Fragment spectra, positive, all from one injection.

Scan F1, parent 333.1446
• 57.0189 = 55
• 67.8866 = 103
• 67.8904 = 341
• 87.0883 = 47
• 98.9841 = 130
• 101.9901 = 55
• 130.0654 = 54 [C9H8N+]
• 155.0836 = 52
• 227.0819 = 82 [C13H11N2O2+]
• 227.1185 = 180 [C14H15N2O+]
• 240.0898 = 81
• 241.0968 = 51 [C14H13N2O2+]
• 255.1127 = 845 [C15H15N2O2+]
• 257.1306 = 55
• 283.1088 = 92 [C16H15N2O3+]
• 301.1190 = 999 [C16H17N2O4+]
• 302.1211 = 70
Ion C17H21N2O5+, likely [M+H]+ of C17H20N2O5; structure open. Estimated probability 0.95. Retention time: 521 s. Collision energy 30.

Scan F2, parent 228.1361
• 69.9903 = 93
• 86.0603 = 104
• 92.9340 = 54
• 98.9841 = 772 [H4O4P+]
• 127.0155 = 747 [C2H8O4P+]
• 155.0468 = 776 [C4H12O4P+]
• 182.1179 = 172
• 183.0780 = 999 [C6H16O4P+]
• 188.8619 = 55
Ion C8H23NO4P+, likely [M+NH4]+ of C8H19O4P; structure open. Estimated probability 0.96. Retention time: 512 s. Collision energy 30.
Ranked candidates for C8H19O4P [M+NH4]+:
40% butyl diethyl phosphate, CCCCOP(=O)(OCC)OCC
3% diethyl 2-methylpropyl phosphate, CCOP(=O)(OCC)OCC(C)C
57% not listed

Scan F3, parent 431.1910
• 89.0598 = 66 [C4H9O2+]
• 133.0861 = 43
• 149.0235 = 241 [C8H5O3+]
• 193.0496 = 953 [C10H9O4+]
• 194.0526 = 44
• 237.0760 = 999 [C12H13O5+]
• 238.0791 = 49
• 281.1028 = 47 [C14H17O6+]
The ion is C20H31O10+. Class: Benzene and substituted derivatives. Estimated probability 1.00. Retention time: 516 s. Collision energy 30.

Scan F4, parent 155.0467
• 72.9376 = 42
• 98.9841 = 999 [H4O4P+]
• 113.9636 = 53
• 127.0155 = 78 [C2H8O4P+]
• 131.9742 = 55
The ion is C4H12O4P+. May be an in-source fragment. Estimated probability 0.98. Retention time: 511 s. Collision energy 30.

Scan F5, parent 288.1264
• 58.9956 = 78 [C2H3S+]
• 67.9268 = 459
• 71.0860 = 323 [C5H11+]
• 79.0544 = 89 [C6H7+]
• 86.9903 = 133 [C3H3OS+]
• 88.0394 = 105 [C3H6NO2+]
• 96.0442 = 156 [C5H6NO+]
• 99.0804 = 500 [C6H11O+]
• 110.1344 = 70
• 115.0577 = 81 [C6H11S+]
• 122.0271 = 94 [C3H8NO2S+]
• 139.0211 = 111 [C7H7OS+]
• 166.1227 = 704 [C10H16NO+]
• 167.1068 = 500 [C10H15O2+]
• 183.0839 = 723 [C10H15OS+]
• 184.1336 = 227 [C10H18NO2+]
• 202.0894 = 126 [C9H16NO2S+]
• 224.1107 = 160 [C12H18NOS+]
• 249.9652 = 70
• 270.1159 = 92 [C13H20NO3S+]
• 271.0994 = 65 [C13H19O4S+]
• 288.1264 = 999 [C13H22NO4S+ precursor]
The ion is C13H22NO4S+. Class: Carboxylic acids and derivatives. Estimated probability 0.95. Retention time: 520 s. Collision energy 30.

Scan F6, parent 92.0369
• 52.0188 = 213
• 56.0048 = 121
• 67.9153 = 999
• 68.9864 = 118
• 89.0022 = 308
Not annotated. Retention time: 522 s. Collision energy 30.

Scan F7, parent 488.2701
• 73.0289 = 999 [C3H5O2+]
• 87.0442 = 120 [C4H7O2+]
• 89.0598 = 422 [C4H9O2+]
• 103.0390 = 71 [C4H7O3+]
• 133.0859 = 217
• 177.1122 = 65 [C8H17O4+]
• 205.1067 = 42 [C9H17O5+]
• 415.2543 = 61 [C18H39O10+]
• 443.2495 = 68 [C19H39O11+]
• 488.2688 = 221 [C20H42NO12+ precursor]
Tentative composition C20H42NO12+. Estimated probability 0.59. Retention time: 502 s. Collision energy 30.
Ranked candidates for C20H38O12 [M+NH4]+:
12% O=COCCOCCOCCOCCOCCOCCOCCOCCOCCOC=O (in silico)
7% O=C(O)CCOCCOCCOCCOCCOCCOCCOCCOCCC(=O)O
81% not listed

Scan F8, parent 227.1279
• 55.0184 = 134 [C3H3O+]
• 68.0166 = 110
• 69.0704 = 90 [C5H9+]
• 81.0701 = 69 [C6H9+]
• 85.0649 = 77 [C5H9O+]
• 93.0698 = 98 [C7H9+]
• 95.0858 = 123 [C7H11+]
• 97.0648 = 143 [C6H9O+]
• 105.0697 = 75 [C8H9+]
• 107.0855 = 234 [C8H11+]
• 114.0912 = 75
• 121.1011 = 167 [C9H13+]
• 123.0805 = 125 [C8H11O+]
• 135.1168 = 78 [C10H15+]
• 145.1013 = 70 [C11H13+]
• 151.0754 = 90 [C9H11O2+]
• 163.1115 = 236 [C11H15O+]
• 167.1063 = 92 [C10H15O2+]
• 169.0859 = 999 [C9H13O3+]
• 181.1223 = 127 [C11H17O2+]
• 191.1067 = 61 [C12H15O2+]
• 199.0193 = 73
The ion is C12H19O4+. Estimated probability 1.00. Retention time: 505 s. Collision energy 30.

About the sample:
Instrument: Thermo Scientific Q Exactive Plus
